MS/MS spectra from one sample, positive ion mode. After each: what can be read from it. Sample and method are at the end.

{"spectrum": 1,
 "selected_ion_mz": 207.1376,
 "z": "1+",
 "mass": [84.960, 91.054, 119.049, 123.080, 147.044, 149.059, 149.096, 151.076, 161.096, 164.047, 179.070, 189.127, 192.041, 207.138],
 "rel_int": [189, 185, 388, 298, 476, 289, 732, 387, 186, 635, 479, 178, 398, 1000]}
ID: Ion formula C13H19O2+; adduct and structure open. (p = 0.99). RT = 4.6 min.
Peak assignments: 91.054 C7H7+ (loss of C6H12O2); 119.049 C8H7O+ (loss of C5H12O); 123.080 C8H11O+ (loss of C5H8O); 149.059 C9H9O2+ (loss of C4H10); 149.096 C10H13O+ (loss of C3H6O); 151.076 C9H11O2+ (loss of C4H8); 161.096 C11H13O+ (loss of C2H6O); 189.127 C13H17O+ (loss of H2O); 207.138 precursor

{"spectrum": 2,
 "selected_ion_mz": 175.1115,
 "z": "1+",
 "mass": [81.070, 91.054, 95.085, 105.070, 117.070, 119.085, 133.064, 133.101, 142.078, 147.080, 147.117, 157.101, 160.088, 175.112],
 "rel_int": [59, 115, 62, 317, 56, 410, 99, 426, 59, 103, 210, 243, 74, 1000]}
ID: Ion formula C12H15O+; adduct and structure open. (p = 1.00). RT = 4.6 min.
Peak assignments: 81.070 C6H9+ (loss of C6H6O); 91.054 C7H7+ (loss of C5H8O); 95.085 C7H11+ (loss of C5H4O); 105.070 C8H9+ (loss of C4H6O); 117.070 C9H9+ (loss of C3H6O); 119.085 C9H11+ (loss of C3H4O); 133.064 C9H9O+ (loss of C3H6); 133.101 C10H13+ (loss of C2H2O); 142.078 C11H10+•; 147.080 C10H11O+ (loss of C2H4); 147.117 C11H15+ (loss of CO); 157.101 C12H13+ (loss of H2O); 160.088 C11H12O+•; 175.112 precursor

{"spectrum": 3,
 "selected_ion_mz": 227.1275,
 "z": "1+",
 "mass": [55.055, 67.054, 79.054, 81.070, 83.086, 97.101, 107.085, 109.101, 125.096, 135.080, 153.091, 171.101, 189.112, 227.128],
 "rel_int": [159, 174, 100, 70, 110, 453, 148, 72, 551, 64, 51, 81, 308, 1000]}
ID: Ion formula C12H19O4+; adduct and structure open. (p = 1.00). RT = 4.6 min.
Peak assignments: 55.055 C4H7+ (loss of C8H12O4); 67.054 C5H7+ (loss of C7H12O4); 79.054 C6H7+ (loss of C6H12O4); 81.070 C6H9+ (loss of C6H10O4); 83.086 C6H11+ (loss of C6H8O4); 97.101 C7H13+ (loss of C5H6O4); 107.085 C8H11+ (loss of C4H8O4); 109.101 C8H13+ (loss of C4H6O4); 125.096 C8H13O+ (loss of C4H6O3); 135.080 C9H11O+ (loss of C3H8O3); 153.091 C9H13O2+ (loss of C3H6O2); 171.101 C9H15O3+ (loss of C3H4O); 189.112 C9H17O4+ (loss of C3H2); 227.128 precursor

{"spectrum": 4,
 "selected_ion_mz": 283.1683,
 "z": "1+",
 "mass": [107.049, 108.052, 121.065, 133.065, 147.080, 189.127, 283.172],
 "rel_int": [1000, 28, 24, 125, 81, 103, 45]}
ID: Ion formula C19H23O2+; adduct and structure open. (p = 1.00). RT = 4.6 min.
Peak assignments: 107.049 C7H7O+ (loss of C12H16O); 133.065 C9H9O+ (loss of C10H14O); 147.080 C10H11O+ (loss of C9H12O); 189.127 C13H17O+ (loss of C6H6O); 283.172 precursor
Structure candidates for C19H24O3 [M+H-H2O]+, most likely first: Centrolobol, Oc1ccc(CCCCC(O)CCc2ccc(O)cc2)cc1 (0.10); something else (0.90)

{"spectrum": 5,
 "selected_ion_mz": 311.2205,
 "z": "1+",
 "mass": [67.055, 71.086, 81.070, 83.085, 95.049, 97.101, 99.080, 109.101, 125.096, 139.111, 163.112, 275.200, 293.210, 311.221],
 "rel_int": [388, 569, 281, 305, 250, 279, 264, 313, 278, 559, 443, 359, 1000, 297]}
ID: Ion formula C18H31O4+; adduct and structure open. (p = 1.00). RT = 4.7 min.
Peak assignments: 67.055 C5H7+; 71.086 C5H11+; 81.070 C6H9+; 83.085 C6H11+; 95.049 C6H7O+; 97.101 C7H13+; 99.080 C6H11O+; 109.101 C8H13+; 125.096 C8H13O+ (loss of C10H18O3); 139.111 C9H15O+ (loss of C9H16O3); 163.112 C11H15O+ (loss of C7H16O3); 275.200 C18H27O2+ (loss of 2 H2O); 293.210 C18H29O3+ (loss of H2O); 311.221 precursor

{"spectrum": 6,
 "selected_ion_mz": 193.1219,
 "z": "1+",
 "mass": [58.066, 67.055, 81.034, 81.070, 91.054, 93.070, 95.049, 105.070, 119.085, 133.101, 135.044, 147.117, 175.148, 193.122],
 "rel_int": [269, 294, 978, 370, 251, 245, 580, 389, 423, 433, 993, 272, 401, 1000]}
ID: Ion formula C12H17O2+; adduct and structure open. May be an in-source fragment. (p = 0.98). RT = 4.7 min.
Peak assignments: 67.055 C5H7+ (loss of C7H10O2); 81.034 C5H5O+ (loss of C7H12O); 81.070 C6H9+ (loss of C6H8O2); 91.054 C7H7+ (loss of C5H10O2); 93.070 C7H9+ (loss of C5H8O2); 95.049 C6H7O+ (loss of C6H10O); 105.070 C8H9+ (loss of C4H8O2); 119.085 C9H11+ (loss of C3H6O2); 133.101 C10H13+ (loss of C2H4O2); 135.044 C8H7O2+ (loss of C4H10); 147.117 C11H15+ (loss of CH2O2); 193.122 precursor

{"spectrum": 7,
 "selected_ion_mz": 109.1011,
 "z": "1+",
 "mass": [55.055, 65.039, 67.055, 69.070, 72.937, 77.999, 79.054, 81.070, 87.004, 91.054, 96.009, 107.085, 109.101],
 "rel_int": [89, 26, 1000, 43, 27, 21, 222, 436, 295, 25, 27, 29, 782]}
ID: Ion formula C8H13+; adduct and structure open. (p = 1.00). RT = 4.7 min.
Peak assignments: 55.055 C4H7+ (loss of C4H6); 67.055 C5H7+ (loss of C3H6); 69.070 C5H9+ (loss of C3H4); 79.054 C6H7+ (loss of C2H6); 81.070 C6H9+ (loss of C2H4); 109.101 precursor

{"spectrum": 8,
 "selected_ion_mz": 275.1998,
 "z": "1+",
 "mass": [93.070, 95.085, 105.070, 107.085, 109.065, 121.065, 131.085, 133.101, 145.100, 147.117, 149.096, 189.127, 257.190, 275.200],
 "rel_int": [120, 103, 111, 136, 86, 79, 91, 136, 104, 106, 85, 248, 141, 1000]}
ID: Ion formula C18H27O2+; adduct and structure open. (p = 1.00). RT = 4.7 min.
Peak assignments: 93.070 C7H9+ (loss of C11H18O2); 95.085 C7H11+ (loss of C11H16O2); 105.070 C8H9+ (loss of C10H18O2); 107.085 C8H11+ (loss of C10H16O2); 109.065 C7H9O+ (loss of C11H18O); 121.065 C8H9O+ (loss of C10H18O); 131.085 C10H11+ (loss of C8H16O2); 133.101 C10H13+ (loss of C8H14O2); 145.100 C11H13+ (loss of C7H14O2); 147.117 C11H15+ (loss of C7H12O2); 149.096 C10H13O+ (loss of C8H14O); 189.127 C13H17O+ (loss of C5H10O); 257.190 C18H25O+ (loss of H2O); 275.200 precursor

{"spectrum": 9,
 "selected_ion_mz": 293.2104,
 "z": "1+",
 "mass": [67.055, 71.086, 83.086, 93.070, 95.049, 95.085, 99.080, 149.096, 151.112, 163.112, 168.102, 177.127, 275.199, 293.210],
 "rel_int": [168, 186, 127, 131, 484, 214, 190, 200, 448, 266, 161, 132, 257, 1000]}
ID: Ion formula C18H29O3+; adduct and structure open. (p = 1.00). RT = 4.8 min.
Peak assignments: 67.055 C5H7+; 71.086 C5H11+; 83.086 C6H11+; 93.070 C7H9+; 95.049 C6H7O+ (loss of C12H22O2); 95.085 C7H11+ (loss of C11H18O3); 99.080 C6H11O+ (loss of C12H18O2); 149.096 C10H13O+ (loss of C8H16O2); 151.112 C10H15O+ (loss of C8H14O2); 163.112 C11H15O+ (loss of C7H14O2); 177.127 C12H17O+ (loss of C6H12O2); 275.199 C18H27O2+ (loss of H2O); 293.210 precursor

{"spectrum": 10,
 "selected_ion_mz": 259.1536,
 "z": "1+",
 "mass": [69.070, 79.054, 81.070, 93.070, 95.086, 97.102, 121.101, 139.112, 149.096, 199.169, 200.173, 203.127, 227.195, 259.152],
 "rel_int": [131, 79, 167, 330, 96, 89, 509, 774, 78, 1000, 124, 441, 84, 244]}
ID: C13H23O5+; most likely C13H22O5 as [M+H]+. No structure assigned. (p = 0.75). RT = 4.8 min.
Peak assignments: 69.070 C5H9+ (loss of C8H14O5); 79.054 C6H7+ (loss of C7H16O5); 81.070 C6H9+ (loss of C7H14O5); 93.070 C7H9+ (loss of C6H14O5); 95.086 C7H11+ (loss of C6H12O5); 97.102 C7H13+ (loss of C6H10O5); 121.101 C9H13+ (loss of C4H10O5); 139.112 C9H15O+ (loss of C4H8O4); 149.096 C10H13O+ (loss of C3H10O4); 203.127 C10H19O4+ (loss of C3H4O); 259.152 precursor
Structure candidates for C13H22O5 [M+H]+, most likely first: CC(=O)OCC1OC(C(C)C)C(OC(C)=O)C1C (0.15); (5-acetyloxy-3,4,6-trimethyloxan-2-yl)methyl acetate, CC(=O)OCC1OC(C)C(OC(C)=O)C(C)C1C (0.09); 3-[(2S,3S,5R)-3-acetyloxy-5-ethyloxolan-2-yl]propyl acetate, CCC1CC(OC(C)=O)C(CCCOC(C)=O)O1 (0.08); something else (0.68)

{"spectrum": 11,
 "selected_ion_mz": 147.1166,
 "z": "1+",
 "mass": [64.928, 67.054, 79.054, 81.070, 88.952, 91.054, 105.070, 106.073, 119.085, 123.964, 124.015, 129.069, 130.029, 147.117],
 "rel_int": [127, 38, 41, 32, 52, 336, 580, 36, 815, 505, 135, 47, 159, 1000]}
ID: Ion formula C11H15+; adduct and structure open. (p = 1.00). RT = 4.9 min.
Peak assignments: 67.054 C5H7+ (loss of C6H8); 79.054 C6H7+ (loss of C5H8); 91.054 C7H7+ (loss of C4H8); 105.070 C8H9+ (loss of C3H6); 119.085 C9H11+ (loss of C2H4); 147.117 precursor

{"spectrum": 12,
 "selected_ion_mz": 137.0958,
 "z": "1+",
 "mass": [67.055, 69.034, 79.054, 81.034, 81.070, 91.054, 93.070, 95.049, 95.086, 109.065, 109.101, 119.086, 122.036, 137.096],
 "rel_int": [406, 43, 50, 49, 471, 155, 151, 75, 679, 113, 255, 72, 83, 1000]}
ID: Ion formula C9H13O+; adduct and structure open. (p = 1.00). RT = 4.9 min.
Peak assignments: 67.055 C5H7+ (loss of C4H6O); 69.034 C4H5O+ (loss of C5H8); 79.054 C6H7+ (loss of C3H6O); 81.034 C5H5O+ (loss of C4H8); 81.070 C6H9+ (loss of C3H4O); 91.054 C7H7+ (loss of C2H6O); 93.070 C7H9+ (loss of C2H4O); 95.049 C6H7O+ (loss of C3H6); 95.086 C7H11+ (loss of C2H2O); 109.065 C7H9O+ (loss of C2H4); 109.101 C8H13+ (loss of CO); 119.086 C9H11+ (loss of H2O); 137.096 precursor

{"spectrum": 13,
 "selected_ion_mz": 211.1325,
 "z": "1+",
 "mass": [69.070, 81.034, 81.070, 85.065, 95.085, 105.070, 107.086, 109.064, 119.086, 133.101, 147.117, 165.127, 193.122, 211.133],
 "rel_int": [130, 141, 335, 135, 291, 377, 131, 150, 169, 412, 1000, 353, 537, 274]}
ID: Ion formula C12H19O3+; adduct and structure open. (p = 1.00). RT = 4.9 min.
Peak assignments: 69.070 C5H9+ (loss of C7H10O3); 81.034 C5H5O+ (loss of C7H14O2); 81.070 C6H9+ (loss of C6H10O3); 85.065 C5H9O+ (loss of C7H10O2); 95.085 C7H11+ (loss of C5H8O3); 105.070 C8H9+ (loss of C4H10O3); 107.086 C8H11+ (loss of C4H8O3); 109.064 C7H9O+ (loss of C5H10O2); 119.086 C9H11+ (loss of C3H8O3); 133.101 C10H13+ (loss of C2H6O3); 147.117 C11H15+ (loss of CH2O2 + H2O); 165.127 C11H17O+ (loss of CH2O2); 193.122 C12H17O2+ (loss of H2O); 211.133 precursor

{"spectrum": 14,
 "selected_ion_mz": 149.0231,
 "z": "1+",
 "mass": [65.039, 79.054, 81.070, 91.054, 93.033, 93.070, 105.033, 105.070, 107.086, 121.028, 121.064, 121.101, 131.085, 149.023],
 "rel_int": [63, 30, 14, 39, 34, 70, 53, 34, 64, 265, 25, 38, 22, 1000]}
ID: Ion formula C8H5O3+; adduct and structure open. (p = 1.00). RT = 5.0 min.
Peak assignments: 65.039 C5H5+ (loss of C3O3); 93.033 C6H5O+ (loss of C2O2); 105.033 C7H5O+ (loss of CO2); 121.028 C7H5O2+ (loss of CO); 149.023 precursor

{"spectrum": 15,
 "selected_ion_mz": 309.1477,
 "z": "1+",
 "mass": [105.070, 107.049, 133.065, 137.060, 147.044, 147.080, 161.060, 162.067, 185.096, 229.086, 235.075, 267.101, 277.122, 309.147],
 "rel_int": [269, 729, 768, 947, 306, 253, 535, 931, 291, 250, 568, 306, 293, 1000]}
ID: Ion formula C20H21O3+; adduct and structure open. (p = 0.98). RT = 5.1 min.
Peak assignments: 105.070 C8H9+; 107.049 C7H7O+; 133.065 C9H9O+ (loss of C11H12O2); 137.060 C8H9O2+ (loss of C12H12O); 147.044 C9H7O2+ (loss of C11H14O); 147.080 C10H11O+ (loss of C10H10O2); 161.060 C10H9O2+ (loss of C10H12O); 162.067 C10H10O2+•; 185.096 C13H13O+ (loss of C7H8O2); 229.086 C14H13O3+ (loss of C6H8); 235.075 C16H11O2+ (loss of C4H10O); 267.101 C17H15O3+ (loss of C3H6); 277.122 C19H17O2+ (loss of CH4O); 309.147 precursor

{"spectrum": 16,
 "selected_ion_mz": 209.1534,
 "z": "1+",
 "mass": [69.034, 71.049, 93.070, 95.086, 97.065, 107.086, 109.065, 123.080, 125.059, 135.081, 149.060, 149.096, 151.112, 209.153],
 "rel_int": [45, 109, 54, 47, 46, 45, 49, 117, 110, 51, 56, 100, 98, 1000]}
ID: Ion formula C13H21O2+; adduct and structure open. (p = 1.00). RT = 5.1 min.
Peak assignments: 69.034 C4H5O+ (loss of C9H16O); 71.049 C4H7O+ (loss of C9H14O); 93.070 C7H9+ (loss of C6H12O2); 95.086 C7H11+ (loss of C6H10O2); 97.065 C6H9O+ (loss of C7H12O); 107.086 C8H11+ (loss of C5H10O2); 109.065 C7H9O+ (loss of C6H12O); 123.080 C8H11O+ (loss of C5H10O); 125.059 C7H9O2+ (loss of C6H12); 135.081 C9H11O+ (loss of C4H10O); 149.096 C10H13O+ (loss of C3H8O); 151.112 C10H15O+ (loss of C3H6O); 209.153 precursor

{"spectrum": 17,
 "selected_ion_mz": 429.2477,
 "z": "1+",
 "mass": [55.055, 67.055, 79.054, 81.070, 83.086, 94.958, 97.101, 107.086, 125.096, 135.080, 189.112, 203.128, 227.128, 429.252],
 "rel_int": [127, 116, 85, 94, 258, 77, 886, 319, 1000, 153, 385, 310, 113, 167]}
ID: Ion formula C22H37O8+; adduct and structure open. (p = 1.00). RT = 5.2 min.
Peak assignments: 55.055 C4H7+; 67.055 C5H7+; 79.054 C6H7+; 81.070 C6H9+; 83.086 C6H11+; 97.101 C7H13+; 107.086 C8H11+; 125.096 C8H13O+; 135.080 C9H11O+; 189.112 C9H17O4+; 203.128 C10H19O4+; 227.128 C12H19O4+; 429.252 precursor

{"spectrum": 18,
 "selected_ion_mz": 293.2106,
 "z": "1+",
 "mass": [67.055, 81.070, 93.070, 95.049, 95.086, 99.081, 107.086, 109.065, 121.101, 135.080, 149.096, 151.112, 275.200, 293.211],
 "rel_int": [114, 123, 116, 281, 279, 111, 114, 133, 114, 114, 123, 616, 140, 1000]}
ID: Ion formula C18H29O3+; adduct and structure open. (p = 1.00). RT = 5.4 min.
Peak assignments: 67.055 C5H7+; 81.070 C6H9+; 93.070 C7H9+; 95.049 C6H7O+ (loss of C12H22O2); 95.086 C7H11+ (loss of C11H18O3); 99.081 C6H11O+ (loss of C12H18O2); 107.086 C8H11+ (loss of C10H18O3); 109.065 C7H9O+ (loss of C11H20O2); 121.101 C9H13+ (loss of C9H16O3); 135.080 C9H11O+ (loss of C9H18O2); 149.096 C10H13O+ (loss of C8H16O2); 151.112 C10H15O+ (loss of C8H14O2); 275.200 C18H27O2+ (loss of H2O); 293.211 precursor

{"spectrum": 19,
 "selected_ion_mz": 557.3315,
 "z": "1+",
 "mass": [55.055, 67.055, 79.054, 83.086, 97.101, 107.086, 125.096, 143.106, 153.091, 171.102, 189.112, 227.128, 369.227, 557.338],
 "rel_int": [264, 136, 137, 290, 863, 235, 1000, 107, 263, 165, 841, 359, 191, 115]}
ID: Ion formula C29H49O10+; adduct and structure open. (p = 0.91). RT = 5.5 min.
Peak assignments: 55.055 C4H7+; 67.055 C5H7+; 79.054 C6H7+; 83.086 C6H11+; 97.101 C7H13+; 107.086 C8H11+; 125.096 C8H13O+; 143.106 C8H15O2+; 153.091 C9H13O2+; 171.102 C9H15O3+; 189.112 C9H17O4+; 227.128 C12H19O4+; 369.227 C20H33O6+ (loss of C9H16O4); 557.338 precursor

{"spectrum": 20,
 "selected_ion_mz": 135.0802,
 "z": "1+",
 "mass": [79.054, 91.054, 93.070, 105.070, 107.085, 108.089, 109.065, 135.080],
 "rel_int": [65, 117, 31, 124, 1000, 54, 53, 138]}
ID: Ion formula C9H11O+; adduct and structure open. (p = 1.00). RT = 5.5 min.
Peak assignments: 79.054 C6H7+ (loss of C3H4O); 91.054 C7H7+ (loss of C2H4O); 105.070 C8H9+ (loss of CH2O); 107.085 C8H11+ (loss of CO); 109.065 C7H9O+ (loss of C2H2); 135.080 precursor

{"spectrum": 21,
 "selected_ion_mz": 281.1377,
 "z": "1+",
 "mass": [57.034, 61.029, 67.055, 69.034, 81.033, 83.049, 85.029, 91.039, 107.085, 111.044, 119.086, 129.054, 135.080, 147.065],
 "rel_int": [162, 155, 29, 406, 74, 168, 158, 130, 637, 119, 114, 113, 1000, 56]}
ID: Ion formula C15H21O5+; adduct and structure open. (p = 1.00). RT = 5.5 min.
Peak assignments: 57.034 C3H5O+; 61.029 C2H5O2+; 69.034 C4H5O+; 81.033 C5H5O+; 83.049 C5H7O+ (loss of C10H14O4); 85.029 C4H5O2+ (loss of C11H16O3); 91.039 C3H7O3+ (loss of C12H14O2); 107.085 C8H11+ (loss of C7H10O5); 111.044 C6H7O2+ (loss of C9H14O3); 119.086 C9H11+ (loss of C6H10O5); 129.054 C6H9O3+ (loss of C9H12O2); 135.080 C9H11O+ (loss of C6H10O4); 147.065 C6H11O4+ (loss of C9H10O)
Structure candidates for C15H22O6 [M+H-H2O]+, most likely first: Cc1ccc(C2OC(CO)C(O)C(C(O)CO)O2)cc1C (0.27); Cc1ccc(C2OCC(O)C(C(O)C(O)CO)O2)cc1C (0.09); Cc1ccc(C2OCC(O)C(C(O)C(O)CO)O2)c(C)c1 (0.07); something else (0.57)

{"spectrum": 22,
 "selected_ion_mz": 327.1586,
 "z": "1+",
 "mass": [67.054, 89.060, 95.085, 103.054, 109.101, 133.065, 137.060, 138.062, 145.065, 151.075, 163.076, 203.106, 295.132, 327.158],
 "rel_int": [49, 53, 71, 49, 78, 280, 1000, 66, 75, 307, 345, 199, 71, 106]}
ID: Ion formula C20H23O4+; adduct and structure open. (p = 1.00). RT = 5.6 min.
Peak assignments: 67.054 C5H7+; 95.085 C7H11+; 103.054 C8H7+; 109.101 C8H13+; 133.065 C9H9O+ (loss of C11H14O3); 137.060 C8H9O2+ (loss of C12H14O2); 145.065 C10H9O+ (loss of C10H14O3); 151.075 C9H11O2+ (loss of C11H12O2); 163.076 C10H11O2+ (loss of C10H12O2); 203.106 C13H15O2+ (loss of C7H8O2); 295.132 C19H19O3+ (loss of CH4O); 327.158 precursor

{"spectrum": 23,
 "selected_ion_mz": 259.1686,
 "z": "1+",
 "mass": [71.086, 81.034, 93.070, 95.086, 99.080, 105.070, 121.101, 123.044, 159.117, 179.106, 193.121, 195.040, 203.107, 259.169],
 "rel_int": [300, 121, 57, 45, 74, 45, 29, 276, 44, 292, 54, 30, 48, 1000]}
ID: Ion formula C17H23O2+; adduct and structure open. (p = 0.98). RT = 5.6 min.
Peak assignments: 71.086 C5H11+ (loss of C12H12O2); 81.034 C5H5O+ (loss of C12H18O); 93.070 C7H9+ (loss of C10H14O2); 95.086 C7H11+ (loss of C10H12O2); 99.080 C6H11O+ (loss of C11H12O); 105.070 C8H9+ (loss of C9H14O2); 121.101 C9H13+ (loss of C8H10O2); 123.044 C7H7O2+ (loss of C10H16); 159.117 C12H15+ (loss of C5H8O2); 179.106 C11H15O2+ (loss of C6H8); 193.121 C12H17O2+ (loss of C5H6); 203.107 C13H15O2+ (loss of C4H8); 259.169 precursor

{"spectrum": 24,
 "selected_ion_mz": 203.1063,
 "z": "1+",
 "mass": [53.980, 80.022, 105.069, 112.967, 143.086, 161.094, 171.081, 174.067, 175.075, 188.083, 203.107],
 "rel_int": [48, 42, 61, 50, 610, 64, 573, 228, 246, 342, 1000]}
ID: Ion formula C13H15O2+; adduct and structure open. (p = 1.00). RT = 5.6 min.
Peak assignments: 105.069 C8H9+ (loss of C5H6O2); 143.086 C11H11+ (loss of C2H4O2); 171.081 C12H11O+ (loss of CH4O); 174.067 C11H10O2+•; 175.075 C11H11O2+ (loss of C2H4); 188.083 C12H12O2+•; 203.107 precursor

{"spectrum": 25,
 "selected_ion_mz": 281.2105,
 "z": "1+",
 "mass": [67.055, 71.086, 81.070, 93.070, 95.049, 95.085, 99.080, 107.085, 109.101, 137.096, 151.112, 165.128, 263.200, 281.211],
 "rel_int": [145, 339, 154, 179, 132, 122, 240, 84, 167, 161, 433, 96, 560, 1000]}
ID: Level 3: related to FA 18:3;O, with -CH2 (-14.0157 Da). That gives C17H28O3 ([M+H]+). Most simply one CH2 fewer (demethylated form or lower homolog), position undetermined. The link is tentative. RT = 5.6 min.
Peak assignments: 67.055 C5H7+; 71.086 C5H11+; 81.070 C6H9+; 93.070 C7H9+ (loss of C10H20O3); 95.049 C6H7O+ (loss of C11H22O2); 95.085 C7H11+ (loss of C10H18O3); 99.080 C6H11O+ (loss of C11H18O2); 107.085 C8H11+ (loss of C9H18O3); 109.101 C8H13+ (loss of C9H16O3); 137.096 C9H13O+ (loss of C8H16O2); 151.112 C10H15O+ (loss of C7H14O2); 165.128 C11H17O+ (loss of C6H12O2); 263.200 C17H27O2+ (loss of H2O); 281.211 precursor

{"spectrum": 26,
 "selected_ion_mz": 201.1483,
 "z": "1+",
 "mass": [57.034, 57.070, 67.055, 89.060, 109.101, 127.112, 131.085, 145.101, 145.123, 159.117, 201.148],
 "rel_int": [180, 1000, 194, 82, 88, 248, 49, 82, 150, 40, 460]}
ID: Ion formula C11H21O3+; adduct and structure open. (p = 1.00). RT = 5.7 min.
Peak assignments: 57.034 C3H5O+ (loss of C8H16O2); 57.070 C4H9+ (loss of C7H12O3); 67.055 C5H7+ (loss of C6H14O3); 109.101 C8H13+ (loss of C3H8O3); 127.112 C8H15O+ (loss of C3H6O2); 131.085 C10H11+ (loss of CH10O3); 145.123 C8H17O2+ (loss of C3H4O); 201.148 precursor

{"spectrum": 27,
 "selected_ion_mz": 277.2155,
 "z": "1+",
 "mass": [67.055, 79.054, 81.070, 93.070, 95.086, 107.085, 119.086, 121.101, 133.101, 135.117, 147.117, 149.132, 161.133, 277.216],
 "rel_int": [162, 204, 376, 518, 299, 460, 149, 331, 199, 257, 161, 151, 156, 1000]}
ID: Ion formula C18H29O2+; adduct and structure open. (p = 1.00). RT = 5.7 min.
Peak assignments: 67.055 C5H7+; 79.054 C6H7+ (loss of C12H22O2); 81.070 C6H9+ (loss of C12H20O2); 93.070 C7H9+ (loss of C11H20O2); 95.086 C7H11+ (loss of C11H18O2); 107.085 C8H11+ (loss of C10H18O2); 119.086 C9H11+ (loss of C9H18O2); 121.101 C9H13+ (loss of C9H16O2); 133.101 C10H13+ (loss of C8H16O2); 135.117 C10H15+ (loss of C8H14O2); 147.117 C11H15+ (loss of C7H14O2); 149.132 C11H17+ (loss of C7H12O2); 161.133 C12H17+ (loss of C6H12O2); 277.216 precursor

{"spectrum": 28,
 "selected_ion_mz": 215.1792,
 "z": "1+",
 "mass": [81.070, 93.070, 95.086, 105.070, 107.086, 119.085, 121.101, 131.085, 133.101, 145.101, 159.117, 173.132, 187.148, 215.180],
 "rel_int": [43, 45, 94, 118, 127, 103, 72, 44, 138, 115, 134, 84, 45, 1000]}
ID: Ion formula C16H23+; adduct and structure open. (p = 1.00). RT = 5.7 min.
Peak assignments: 81.070 C6H9+ (loss of C10H14); 93.070 C7H9+ (loss of C9H14); 95.086 C7H11+ (loss of C9H12); 105.070 C8H9+ (loss of C8H14); 107.086 C8H11+ (loss of C8H12); 119.085 C9H11+ (loss of C7H12); 121.101 C9H13+ (loss of C7H10); 131.085 C10H11+ (loss of C6H12); 133.101 C10H13+ (loss of C6H10); 145.101 C11H13+ (loss of C5H10); 159.117 C12H15+ (loss of C4H8); 173.132 C13H17+ (loss of C3H6); 187.148 C14H19+ (loss of C2H4); 215.180 precursor

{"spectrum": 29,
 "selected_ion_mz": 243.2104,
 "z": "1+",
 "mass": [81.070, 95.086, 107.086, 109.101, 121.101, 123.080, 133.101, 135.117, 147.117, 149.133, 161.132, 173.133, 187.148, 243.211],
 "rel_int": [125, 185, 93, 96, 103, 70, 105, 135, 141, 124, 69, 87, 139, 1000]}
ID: Ion formula C18H27+; adduct and structure open. (p = 1.00). RT = 5.7 min.
Peak assignments: 81.070 C6H9+ (loss of C12H18); 95.086 C7H11+ (loss of C11H16); 107.086 C8H11+ (loss of C10H16); 109.101 C8H13+ (loss of C10H14); 121.101 C9H13+ (loss of C9H14); 133.101 C10H13+ (loss of C8H14); 135.117 C10H15+ (loss of C8H12); 147.117 C11H15+ (loss of C7H12); 149.133 C11H17+ (loss of C7H10); 161.132 C12H17+ (loss of C6H10); 173.133 C13H17+ (loss of C5H10); 187.148 C14H19+ (loss of C4H8); 243.211 precursor

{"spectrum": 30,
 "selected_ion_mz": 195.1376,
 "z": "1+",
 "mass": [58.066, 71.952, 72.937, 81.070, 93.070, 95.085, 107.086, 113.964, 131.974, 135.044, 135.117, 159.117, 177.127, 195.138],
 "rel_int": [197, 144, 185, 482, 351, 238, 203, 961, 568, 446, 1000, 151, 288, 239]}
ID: C12H19O2+; most likely C12H18O2 as [M+H]+. No structure assigned. (p = 0.95). RT = 5.7 min.
Peak assignments: 81.070 C6H9+ (loss of C6H10O2); 93.070 C7H9+ (loss of C5H10O2); 95.085 C7H11+ (loss of C5H8O2); 107.086 C8H11+ (loss of C4H8O2); 135.117 C10H15+ (loss of C2H4O2); 159.117 C12H15+ (loss of 2 H2O); 177.127 C12H17O+ (loss of H2O); 195.138 precursor

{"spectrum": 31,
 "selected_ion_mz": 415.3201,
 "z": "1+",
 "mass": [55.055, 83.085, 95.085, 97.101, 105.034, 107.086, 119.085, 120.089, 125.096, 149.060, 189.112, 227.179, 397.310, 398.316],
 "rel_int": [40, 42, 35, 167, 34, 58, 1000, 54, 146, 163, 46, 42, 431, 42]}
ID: Ion formula C27H43O3+; adduct and structure open. (p = 1.00). RT = 5.8 min.
Peak assignments: 83.085 C6H11+; 97.101 C7H13+; 107.086 C8H11+; 119.085 C9H11+; 125.096 C8H13O+; 149.060 C9H9O2+; 227.179 C17H23+ (loss of C10H20O3); 397.310 C27H41O2+ (loss of H2O)

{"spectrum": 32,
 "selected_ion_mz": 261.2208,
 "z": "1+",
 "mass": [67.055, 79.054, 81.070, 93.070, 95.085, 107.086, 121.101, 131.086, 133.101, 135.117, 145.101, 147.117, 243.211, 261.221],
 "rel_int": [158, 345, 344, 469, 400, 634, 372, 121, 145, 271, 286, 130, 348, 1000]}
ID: Ion formula C18H29O+; adduct and structure open. (p = 1.00). RT = 5.9 min.
Peak assignments: 67.055 C5H7+ (loss of C13H22O); 79.054 C6H7+ (loss of C12H22O); 81.070 C6H9+ (loss of C12H20O); 93.070 C7H9+ (loss of C11H20O); 95.085 C7H11+ (loss of C11H18O); 107.086 C8H11+ (loss of C10H18O); 121.101 C9H13+ (loss of C9H16O); 131.086 C10H11+ (loss of C8H18O); 133.101 C10H13+ (loss of C8H16O); 135.117 C10H15+ (loss of C8H14O); 145.101 C11H13+ (loss of C7H16O); 147.117 C11H15+ (loss of C7H14O); 243.211 C18H27+ (loss of H2O); 261.221 precursor

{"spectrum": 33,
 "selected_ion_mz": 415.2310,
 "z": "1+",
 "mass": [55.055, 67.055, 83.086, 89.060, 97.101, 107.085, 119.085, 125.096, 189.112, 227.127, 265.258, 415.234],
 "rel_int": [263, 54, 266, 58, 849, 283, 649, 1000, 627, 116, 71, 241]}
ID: Ion formula C21H35O8+; adduct and structure open. (p = 0.94). RT = 6.0 min.
Peak assignments: 55.055 C4H7+; 67.055 C5H7+; 83.086 C6H11+; 89.060 C4H9O2+; 97.101 C7H13+; 107.085 C8H11+; 119.085 C9H11+; 125.096 C8H13O+; 189.112 C9H17O4+; 227.127 C12H19O4+ (loss of C9H16O4); 415.234 precursor

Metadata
Organism or sample type: Homo sapiens
Acquired on: Q Exactive
Run details: method: C18 reverse phase, positive mode, Q Exactive; material: stool; time: visit 2; extract: ethanol-water (9:1); treatment: baseline (normal sleep)
Data set: ONR Primary - Stool
Accession: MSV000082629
